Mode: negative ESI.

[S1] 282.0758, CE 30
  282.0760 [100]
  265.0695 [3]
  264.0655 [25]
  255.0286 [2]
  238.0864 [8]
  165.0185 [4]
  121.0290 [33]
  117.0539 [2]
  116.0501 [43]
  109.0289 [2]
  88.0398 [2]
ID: Ion C16H12NO4-, likely [M-H]- of C16H13NO4; structure open. Elutes at 4.3 min.
Peaks:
  109.0289 = C6H5O2-
  116.0501 = C8H6N-
  121.0290 = C7H5O2-
  165.0185 = C8H5O4-
  238.0864 = C15H12NO2- (CO2 lost)
  264.0655 = C16H10NO3- (H2O lost)
  282.0760 = precursor

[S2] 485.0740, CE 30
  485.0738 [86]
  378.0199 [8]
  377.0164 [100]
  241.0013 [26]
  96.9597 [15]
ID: Ion C20H21O12S-, likely [M-H]- of C20H22O12S; structure open. Elutes at 4.3 min.
Peaks:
  96.9597 = HO4S-
  241.0013 = C6H9O8S-
  377.0164 = C13H13O11S-
  485.0738 = precursor

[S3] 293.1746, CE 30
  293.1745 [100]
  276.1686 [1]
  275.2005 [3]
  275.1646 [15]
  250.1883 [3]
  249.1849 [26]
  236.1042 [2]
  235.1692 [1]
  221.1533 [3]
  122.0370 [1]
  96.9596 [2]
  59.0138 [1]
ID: Composition C17H25O4-; not identified further. Possibly formed in the source. Elutes at 4.3 min.
Peaks:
  59.0138 = C2H3O2-
  221.1533 = C14H21O2- (C3H4O2 lost)
  235.1692 = C15H23O2- (C2H2O2 lost)
  249.1849 = C16H25O2- (CO2 lost)
  275.1646 = C17H23O3- (H2O lost)
  293.1745 = precursor

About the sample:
Organism or sample type: Medicago sativa (alfalfa silage)
Mass spectrometer: Thermo Orbitrap Exploris 120
Method: negative mode
Material: alfalfa silage
Treatment: no inoculation (water spray control)
Run details: factor: No inoculation; chromatography: Reversed phase; Phenomenex Kinetex HILIC (50 x 2.1 mm, 2.6 μm); sample source: CK Silage
Study: Silage-derived flavonoids reprogram rumen microbiota to improve milk fat synthesis via rumen-mammary gland axis
